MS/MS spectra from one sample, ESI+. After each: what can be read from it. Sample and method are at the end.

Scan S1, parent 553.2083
medium [5-20%] | 71.050 [C4H7O+] 131.049 [C9H7O+] 140.068 151.039 [C8H7O3+] 167.071 [C9H11O3+] 180.074 181.050 [C9H9O4+] 221.081 [C12H13O4+]
strong [20-50%] | 85.029 [C4H5O2+] 105.034 [C7H5O+] 107.049 [C7H7O+] 147.044 [C9H7O2+] 161.060 [C10H9O2+] 163.039 [C9H7O3+] 177.055 [C10H9O3+] 267.085 [C13H15O6+]
very strong [>50%] | 137.060 179.070 [C10H11O3+]
What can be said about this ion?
Composition C30H33O10+; not identified further. Confidence 0.98. RT 178 s.

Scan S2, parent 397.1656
medium [5-20%] | 149.060 [C9H9O2+] 151.075 [C9H11O2+] 161.060 [C10H9O2+] 191.070 [C11H11O3+] 209.117 [C12H17O3+] 225.092 [C15H13O2+] 274.116 307.096 [C19H15O4+ (C4H10O2 lost)] 308.103 335.127 [C21H19O4+ (C2H6O2 lost)] 351.122 [C21H19O5+ (C2H6O lost)] 379.153 [C23H23O5+ (H2O lost)]
strong [20-50%] | 213.091 [C14H13O2+] 243.102 [C15H15O3+] 354.146 [C21H22O5+•]
very strong [>50%] | 137.060 273.112 [C16H17O4+] 397.167 [C23H25O6+ precursor]
Which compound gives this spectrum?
Composition C23H25O6+; not identified further. Confidence 0.98. RT 179 s.

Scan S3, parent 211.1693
medium [5-20%] | 79.054 [C6H7+] 81.034 [C5H5O+] 81.070 [C6H9+] 83.086 [C6H11+] 93.070 [C7H9+] 95.086 [C7H11+] 108.089 119.086 125.096 [C8H13O+ (C5H10O lost)] 133.101 [C10H13+ (C3H10O2 lost)] 167.070 193.122
strong [20-50%] | 71.049 [C4H7O+] 105.070 [C8H9+] 135.117 [C10H15+ (C3H8O2 lost)] 175.148 [C13H19+ (2 H2O lost)] 193.159 [C13H21O+ (H2O lost)]
very strong [>50%] | 107.086 [C8H11+]
What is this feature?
Composition C13H23O2+; not identified further. Confidence 1.00. RT 179 s.

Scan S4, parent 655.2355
weak [<5%] | 137.060 167.070 177.054 [C10H9O3+] 219.062 [C10H12NaO4+] 233.075 267.120 416.140 430.157 458.156
medium [5-20%] | 206.050 218.055 [C10H11NaO4+•] 245.078 [C12H14NaO4+] 249.074
strong [20-50%] | 232.071 [C11H13NaO4+•] 415.136 429.152 655.235 [C32H40NaO13+ precursor]
very strong [>50%] | 205.047 [C9H10NaO4+]
Which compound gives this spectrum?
Ion C32H40NaO13+, likely [M+Na]+ of C32H40O13; structure open. Confidence 0.98. RT 179 s.
Chance of each structure for C32H40O13 [M+Na]+: COc1cc(C(O)C(CO)Oc2c(OC)cc(C(O)C(CO)Oc3c(OC)cc(C=CCO)cc3OC)cc2OC)ccc1O (in silico), p=0.08; COc1cc(C(O)C(CO)Oc2c(OC)cc(C=CCO)cc2OC)ccc1OC(CO)C(O)c1cc(OC)c(O)c(OC)c1 (in silico), p=0.03; none of these, p=0.89

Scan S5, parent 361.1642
medium [5-20%] | 93.070 [C7H9+] 107.049 [C7H7O+] 137.096 [C9H13O+] 157.065 [C11H9O+] 165.055 [C9H9O3+] 257.117 [C16H17O3+] 291.195 315.121 [C18H19O5+ (C2H6O lost)]
strong [20-50%] | 121.065 [C8H9O+] 137.060 151.075 [C9H11O2+] 161.060 [C10H9O2+] 163.076 [C10H11O2+] 285.112 [C17H17O4+ (C3H8O2 lost)] 361.161 [C20H25O6+ precursor]
very strong [>50%] | 167.070 [C9H11O3+] 181.086 [C10H13O3+] 189.091 [C12H13O2+]
What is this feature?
Composition C20H25O6+; not identified further. Confidence 1.00. RT 180 s.

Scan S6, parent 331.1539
medium [5-20%] | 91.054 [C7H7+] 95.049 [C6H7O+] 119.049 [C8H7O+] 149.060 [C9H9O2+] 149.133 [C11H17+] 195.080 [C14H11O+] 253.086 [C16H13O3+ (C3H10O2 lost)] 253.122 [C17H17O2+ (C2H6O3 lost)] 277.179 285.111 [C17H17O4+ (C2H6O lost)]
strong [20-50%] | 163.075 [C10H11O2+] 167.143 [C11H19O+] 189.091 [C12H13O2+] 227.107 [C15H15O2+] 255.101 [C16H15O3+ (C3H8O2 lost)] 287.127 [C17H19O4+ (C2H4O lost)]
very strong [>50%] | 137.060 151.075 [C9H11O2+]
What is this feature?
Composition C19H23O5+; not identified further. Confidence 1.00. RT 181 s.

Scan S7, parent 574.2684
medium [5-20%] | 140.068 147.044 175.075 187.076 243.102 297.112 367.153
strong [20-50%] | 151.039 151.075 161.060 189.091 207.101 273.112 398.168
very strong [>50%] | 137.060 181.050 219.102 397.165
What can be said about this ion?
Unassigned. RT 182 s.

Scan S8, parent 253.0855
weak [<5%] | 175.076
medium [5-20%] | 108.052 115.054 [C9H7+] 147.044 [C9H7O2+] 160.048 177.055 [C10H9O3+ (C6H4 lost)] 207.081 [C15H11O+ (CH2O2 lost)] 219.102 225.091 [C15H13O2+ (CO lost)] 229.075 236.079 247.085
strong [20-50%] | 121.028 [C7H5O2+] 131.049 [C9H7O+] 235.075 [C16H11O2+ (H2O lost)]
very strong [>50%] | 107.049 [C7H7O+] 159.044 [C10H7O2+ (C6H6O lost)] 253.086 [C16H13O3+ precursor]
Which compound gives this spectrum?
Composition C16H13O3+; not identified further. Confidence 1.00. RT 182 s.

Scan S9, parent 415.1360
weak [<5%] | 117.070 [C9H9+] 160.047
medium [5-20%] | 108.052 131.049 [C9H7O+] 137.060 148.048 167.070 [C9H11O3+] 177.055 [C10H9O3+] 181.049 [C9H9O4+] 225.091 [C15H13O2+] 254.089 273.112 [C16H17O4+] 397.167
strong [20-50%] | 121.028 [C7H5O2+] 159.044 [C10H7O2+] 253.086 [C16H13O3+]
very strong [>50%] | 107.049 [C7H7O+] 147.044 [C9H7O2+]
What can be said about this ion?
Composition C22H23O8+; not identified further. Confidence 0.98. RT 182 s.

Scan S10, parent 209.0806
medium [5-20%] | 71.049 [C4H7O+] 91.054 [C7H7+] 109.101 [C8H13+ (C3O4 lost)]
strong [20-50%] | 55.018 [C3H3O+] 93.034 [C6H5O+] 93.070 [C7H9+] 99.044 [C5H7O2+] 106.041 [C7H6O+•] 133.101 145.028 [C9H5O2+ (C2H8O2 lost)] 153.091 [C9H13O2+ (C2O2 lost)] 181.086 [C10H13O3+ (CO lost)] 182.154 191.070 [C11H11O3+ (H2O lost)] 209.081 [C11H13O4+ precursor]
very strong [>50%] | 121.065 [C8H9O+ (C3H4O3 lost)] 149.060 [C9H9O2+ (C2H4O2 lost)] 177.055 [C10H9O3+ (CH4O lost)]
What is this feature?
Composition C11H13O4+; not identified further. Confidence 1.00. RT 183 s.

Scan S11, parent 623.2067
medium [5-20%] | 107.049 [C7H7O+] 147.044 [C9H7O2+] 153.054 [C8H9O3+] 165.055 [C9H9O3+] 167.070 [C9H11O3+] 177.054 [C10H9O3+] 219.063 [C10H12NaO4+] 385.126 399.140 [C20H24NaO7+]
strong [20-50%] | 123.044 [C7H7O2+] 137.059 155.070 [C8H11O3+] 181.050 [C9H9O4+] 225.076 [C11H13O5+]
very strong [>50%] | 175.037 [C8H8NaO3+] 183.065 [C9H11O4+] 205.047 [C9H10NaO4+] 623.211 [C31H36NaO12+ precursor]
Identity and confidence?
Ion C31H36NaO12+, likely [M+Na]+ of C31H36O12; structure open. Confidence 0.99. RT 184 s.

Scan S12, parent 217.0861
weak [<5%] | 147.076 168.057
medium [5-20%] | 129.070 [C10H9+ (C3H4O3 lost)] 130.041 131.050 [C9H7O+ (C4H6O2 lost)] 145.065 [C10H9O+ (C3H4O2 lost)] 147.044 [C9H7O2+ (C4H6O lost)] 157.065 [C11H9O+ (C2H4O2 lost)] 159.081 [C11H11O+ (C2H2O2 lost)] 161.056 161.096 [C11H13O+ (C2O2 lost)] 171.080 [C12H11O+ (CH2O2 lost)] 189.091 [C12H13O2+ (CO lost)] 200.079 217.086 [C13H13O3+ precursor]
strong [20-50%] | 146.073 [C10H10O+•]
very strong [>50%] | 160.052 [C10H8O2+•] 199.075 [C13H11O2+ (H2O lost)]
Best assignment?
Composition C13H13O3+; not identified further. Confidence 1.00. RT 184 s.

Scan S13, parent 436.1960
medium [5-20%] | 107.049 [C7H7O+] 121.065 [C8H9O+] 137.060 149.060 [C9H9O2+] 161.060 [C10H9O2+] 177.055 [C10H9O3+] 181.086 [C10H13O3+] 182.053 192.078 [C11H12O3+•] 209.080 [C11H13O4+] 233.081 [C13H13O4+] 367.039 385.051 419.242
strong [20-50%] | 105.034 [C7H5O+] 121.028 [C7H5O2+] 167.070 [C9H11O3+]
very strong [>50%] | 181.049 [C9H9O4+]
Identity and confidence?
Ion C22H30NO8+, likely [M+NH4]+ of C22H26O8; structure open. Confidence 0.99. RT 185 s.

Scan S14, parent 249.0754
weak [<5%] | 81.034 85.029 [C4H5O2+] 95.049 97.028 99.044 124.087 145.101 147.044 159.081 177.086 179.107 189.091 191.066
medium [5-20%] | 69.034 [C4H5O+] 106.037 127.039 [C6H7O3+] 249.076 [C13H13O5+ precursor]
very strong [>50%] | 105.034 [C7H5O+]
What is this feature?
Composition C13H13O5+; not identified further. Confidence 1.00. RT 185 s.
Chance of each structure: O=C(OC1C2OCC(O2)C2OC21)c1ccccc1 as [M+H]+, p=0.12; O=C(OC1COC2C(=O)COC12)c1ccccc1 as [M+H]+, p=0.12; O=C(OC1C(O)C2COC(O2)C1O)c1ccccc1 as [M+H-H2O]+, p=0.05; O=C(OC1C2COC(O2)C2OC12)c1ccccc1 as [M+H]+ (in silico), p=0.03; none of these, p=0.68

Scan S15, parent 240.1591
weak [<5%] | 81.070 [C6H9+] 123.080 [C8H11O+]
medium [5-20%] | 84.045 [C4H6NO+] 86.060 [C4H8NO+] 87.044 [C4H7O2+] 95.086 [C7H11+] 98.060 [C5H8NO+] 109.101 [C8H13+] 119.085 [C9H11+] 137.096 [C9H13O+] 153.091 [C9H13O2+ (C4H9NO lost)] 155.126 166.086 [C9H12NO2+ (C4H10O lost)] 223.152
strong [20-50%] | 194.154 [C12H20NO+ (CH2O2 lost)]
very strong [>50%] | 154.123 [C9H16NO+ (C4H6O2 lost)] 222.149 [C13H20NO2+ (H2O lost)] 240.159 [C13H22NO3+ precursor]
Best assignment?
Composition C13H22NO3+; not identified further. Confidence 1.00. RT 186 s.

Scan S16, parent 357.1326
strong [20-50%] | 99.044 [C5H7O2+] 131.049 [C9H7O+] 133.065 [C9H9O+] 143.107 [C8H15O2+] 149.060 [C9H9O2+] 151.039 [C8H7O3+] 153.091 [C9H13O2+] 175.075 [C11H11O2+] 203.070 [C12H11O3+] 209.117 [C12H17O3+] 294.086 357.133 [C20H21O6+ precursor]
very strong [>50%] | 137.060 161.060 [C10H9O2+] 177.055 [C10H9O3+] 191.070 [C11H11O3+] 293.080 [C18H13O4+ (C2H8O2 lost)] 325.106 [C19H17O5+ (CH4O lost)]
What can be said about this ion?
Composition C20H21O6+; not identified further. Confidence 0.99. RT 186 s.

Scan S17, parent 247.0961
weak [<5%] | 219.101 [C13H15O3+ (CO lost)]
medium [5-20%] | 132.057 159.081 [C11H11O+ (C3H4O3 lost)] 160.052 161.096 [C11H13O+ (C3H2O3 lost)] 175.076 [C11H11O2+ (C3H4O2 lost)] 177.087 187.075 [C12H11O2+ (C2H4O2 lost)] 187.112 189.090 [C12H13O2+ (C2H2O2 lost)] 191.067 191.107 [C12H15O2+ (C2O2 lost)] 201.127 247.097 [C14H15O4+ precursor]
strong [20-50%] | 124.087 161.060 [C10H9O2+ (C4H6O2 lost)] 190.062 [C11H10O3+•]
very strong [>50%] | 176.083 [C11H12O2+•]
What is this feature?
Composition C14H15O4+; not identified further. Confidence 0.99. RT 187 s.

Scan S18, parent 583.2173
medium [5-20%] | 131.049 [C9H7O+] 138.063 143.049 [C10H7O+] 147.044 [C9H7O2+] 151.039 [C8H7O3+] 161.060 [C10H9O2+] 173.060 [C11H9O2+] 177.055 [C10H9O3+] 179.070 [C10H11O3+] 181.049 [C9H9O4+] 184.073 [C9H12O4+•] 191.070 [C11H11O3+] 203.070 [C12H11O3+] 357.133 [C20H21O6+] 388.148
strong [20-50%] | 167.070 [C9H11O3+] 387.144 [C21H23O7+]
very strong [>50%] | 137.060
What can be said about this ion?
Composition C31H35O11+; not identified further. Class: Furanoid lignans. Confidence 0.97. RT 187 s.

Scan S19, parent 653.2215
medium [5-20%] | 121.065 [C8H9O+] 137.059 167.070 [C9H11O3+] 175.036 [C8H8NaO3+] 181.050 [C9H9O4+] 183.065 [C9H11O4+] 203.031 [C9H8NaO4+] 206.051 218.055 230.055 [C11H11NaO4+•] 232.071 415.136 [C20H24NaO8+] 427.135 [C21H24NaO8+] 429.151 [C21H26NaO8+] 457.147
strong [20-50%] | 456.138 [C22H25NaO9+•]
very strong [>50%] | 205.047 [C9H10NaO4+] 653.220 [C32H38NaO13+ precursor]
Which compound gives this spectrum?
Ion C32H38NaO13+, likely [M+Na]+ of C32H38O13; structure open. Class: Furanoid lignans. Confidence 0.95. RT 188 s.

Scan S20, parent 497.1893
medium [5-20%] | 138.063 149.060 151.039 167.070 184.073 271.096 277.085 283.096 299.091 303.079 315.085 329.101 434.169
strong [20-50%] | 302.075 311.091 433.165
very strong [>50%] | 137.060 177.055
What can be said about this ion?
No annotation. RT 189 s.

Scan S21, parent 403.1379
medium [5-20%] | 69.034 [C4H5O+] 71.049 [C4H7O+] 85.029 [C4H5O2+] 137.059 153.054 [C8H9O3+] 191.070 [C11H11O3+] 203.070 [C12H11O3+] 221.044 [C11H9O5+] 222.049 266.110 403.135 [C21H23O8+ precursor]
strong [20-50%] | 121.065 [C8H9O+] 147.044 [C9H7O2+] 167.070 [C9H11O3+] 373.128 [C20H21O7+ (CH2O lost)]
very strong [>50%] | 151.039 [C8H7O3+] 181.049 [C9H9O4+] 265.107 [C14H17O5+]
Best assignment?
Ion C21H23O8+, likely [M+H]+ of C21H22O8; structure open. Confidence 0.96. RT 189 s.

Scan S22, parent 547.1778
weak [<5%] | 107.049 122.068 203.053 302.197 311.088 368.119 370.134
medium [5-20%] | 121.065 [C8H9O+] 143.047 [C8H8NaO+] 233.042 [C10H10NaO5+] 265.068 [C11H14NaO6+] 354.103 367.115 [C19H20NaO6+] 369.131
strong [20-50%] | 353.100 [C18H18NaO6+] 386.129
very strong [>50%] | 385.126 [C19H22NaO7+] 547.178 [C25H32NaO12+ precursor]
Annotation?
Level 3: related to the [M+Na]+ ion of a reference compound, COC(=O)C1=COC(OC2OC(CO)C(O)C(O)C2O)C(=CCOC(=O)C=Cc2ccccc2)C1CC(=O)OCCc1ccc(O)cc1, with -C9H6O2 (-146.0368 Da). Formula C25H32O12, [M+Na]+. The formula is firmer than the structure. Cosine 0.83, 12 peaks. RT 190 s.

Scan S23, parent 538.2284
weak [<5%] | 57.034 [C3H5O+] 91.054 [C7H7+] 164.092
medium [5-20%] | 83.049 [C5H7O+] 97.028 [C5H5O2+] 106.037 111.044 [C6H7O2+] 123.044 [C7H7O2+] 127.039 [C6H7O3+] 145.049 [C6H9O4+] 147.065 [C6H11O4+] 249.075 [C13H13O5+] 268.089
strong [20-50%] | 129.055 [C6H9O3+]
very strong [>50%] | 71.049 [C4H7O+] 85.028 [C4H5O2+] 105.033 [C7H5O+] 267.086 [C13H15O6+]
Annotation?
Ion C26H36NO11+, likely [M+NH4]+ of C26H32O11; structure open. Confidence 1.00. RT 190 s.

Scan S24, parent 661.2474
weak [<5%] | 107.049 [C7H7O+] 149.060 153.055 [C8H9O3+] 177.054 [C10H9O3+] 191.070 [C11H11O3+] 207.065 [C11H11O4+] 221.080 [C12H13O4+] 279.086 401.121
medium [5-20%] | 137.060 140.068 167.070 [C9H11O3+] 182.053 209.080 [C11H13O4+] 233.081 [C13H13O4+] 416.144
strong [20-50%] | 415.138 [C22H23O8+]
very strong [>50%] | 181.049 [C9H9O4+]
Which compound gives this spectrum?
Ion C33H41O14+, likely [M+H]+ of C33H40O14; structure open. Class: Furanoid lignans. Confidence 0.99. RT 191 s.

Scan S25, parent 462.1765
medium [5-20%] | 131.049 [C9H7O+] 132.057 [C9H8O+•] 160.052 [C10H8O2+•] 179.071 [C10H11O3+] 180.078 [C10H12O3+•] 191.070 [C11H11O3+] 193.085 [C11H13O3+] 207.029 [C10H7O5+] 209.081 [C11H13O4+] 368.086
strong [20-50%] | 137.060 161.060 [C10H9O2+] 167.070 [C9H11O3+] 177.055 [C10H9O3+] 192.078 [C11H12O3+•] 418.121
very strong [>50%] | 367.081 [C20H15O7+ (C3H13NO2 lost)] 417.118 [C21H21O9+ (C2H7N lost)]
What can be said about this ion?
Ion C23H28NO9+, likely [M+NH4]+ of C23H24O9; structure open. Confidence 0.92. RT 192 s.
Chance of each structure for C23H24O9 [M+NH4]+: CCOc1c(OC)cc(C2Oc3c(OC)cc4ccc(=O)oc4c3OC2CO)cc1OC (in silico), p=0.13; none of these, p=0.87

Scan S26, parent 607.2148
weak [<5%] | 177.053 [C8H10NaO3+] 362.109 363.122 365.100 379.114 [C20H20NaO6+] 393.127 396.114 409.125 [C21H22NaO7+]
medium [5-20%] | 232.071 [C11H13NaO4+•] 361.105 377.100 [C20H18NaO6+] 380.123 [C20H21NaO6+•] 381.129 [C20H22NaO6+] 392.123 [C21H21NaO6+•] 395.110 [C20H20NaO7+] 411.138
strong [20-50%] | 410.133
very strong [>50%] | 607.215 [C31H36NaO11+ precursor]
Identity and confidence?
Ion C31H36NaO11+, likely [M+Na]+ of C31H36O11; structure open. Class: 2-arylbenzofuran flavonoids. Confidence 0.96. RT 192 s.
Chance of each structure for C31H36O11 [M+Na]+: buddlenol B, COc1cc(C(O)C(CO)Oc2c(OC)cc(C3Oc4c(OC)cc(C=CCO)cc4C3CO)cc2OC)ccc1O, p=0.47; none of these, p=0.53

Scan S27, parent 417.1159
medium [5-20%] | 133.065 [C9H9O+] 177.055 [C10H9O3+] 181.050 [C9H9O4+] 193.083 263.054 [C13H11O6+]
strong [20-50%] | 131.049 [C9H7O+] 160.052 [C10H8O2+•] 180.078 [C10H12O3+•] 191.070 [C11H11O3+] 207.029 [C10H7O5+] 221.044 [C11H9O5+] 368.085
very strong [>50%] | 132.057 [C9H8O+•] 161.060 [C10H9O2+] 167.070 [C9H11O3+] 192.078 [C11H12O3+•] 367.081 [C20H15O7+ (CH6O2 lost)] 417.116 [C21H21O9+ precursor]
Best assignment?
Composition C21H21O9+; not identified further. Class: Coumarinolignans. Confidence 1.00. RT 192 s.

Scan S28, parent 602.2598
medium [5-20%] | 111.044 [C6H7O2+] 121.028 [C7H5O2+] 125.060 [C7H9O2+] 137.060 147.044 [C9H7O2+] 154.058 167.070 [C9H11O3+] 209.081 [C11H13O4+] 247.096 [C14H15O4+] 297.111 [C18H17O4+] 307.096 [C19H15O4+] 326.110 339.123 [C20H19O5+] 340.128 358.137
strong [20-50%] | 357.133 [C20H21O6+]
very strong [>50%] | 153.055 [C8H9O3+] 325.107 [C19H17O5+]
Annotation?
Ion C31H40NO11+, likely [M+NH4]+ of C31H36O11; structure open. Confidence 0.99. RT 193 s.
Chance of each structure for C31H36O11 [M+NH4]+: buddlenol B, COc1cc(C(O)C(CO)Oc2c(OC)cc(C3Oc4c(OC)cc(C=CCO)cc4C3CO)cc2OC)ccc1O, p=0.19; COC1=CC2(C=C(OC)C1=O)C(CO)C(c1ccc(O)c(OC)c1)OC2C(CO)Oc1ccc(C=CCO)cc1OC, p=0.04; Hedyotol C, COc1cc(C(O)C(CO)Oc2c(OC)cc(C3OCC4C(c5ccc(O)c(OC)c5)OCC34)cc2OC)ccc1O, p=0.04; none of these, p=0.73

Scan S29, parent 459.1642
strong [20-50%] | 147.044 [C9H7O2+] 151.076 [C9H11O2+] 153.055 [C8H9O3+] 167.071 [C9H11O3+] 175.075 [C11H11O2+] 176.083 [C11H12O2+•] 322.119 [C20H18O4+•] 335.091 337.107 [C20H17O5+] 349.108 [C21H17O5+] 350.114 [C21H18O5+•] 352.131 [C21H20O5+•] 355.118 [C20H19O6+]
very strong [>50%] | 161.060 [C10H9O2+] 179.070 [C10H11O3+] 203.070 [C12H11O3+] 367.118 [C21H19O6+ (C3H8O3 lost)] 368.124 [C21H20O6+•]
Annotation?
Composition C24H27O9+; not identified further. Confidence 0.94. RT 194 s.

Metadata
Organism: Mus musculus
Mass spectrometer: Q Exactive
Study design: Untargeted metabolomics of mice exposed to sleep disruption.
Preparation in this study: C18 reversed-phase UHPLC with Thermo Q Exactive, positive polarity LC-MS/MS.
Treatment: sleep disruption (group not specified)
Strain: C57BL/6N
Method: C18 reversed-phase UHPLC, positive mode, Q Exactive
Project: ONR MouseStudy
Keywords: Sleep disruption
MassIVE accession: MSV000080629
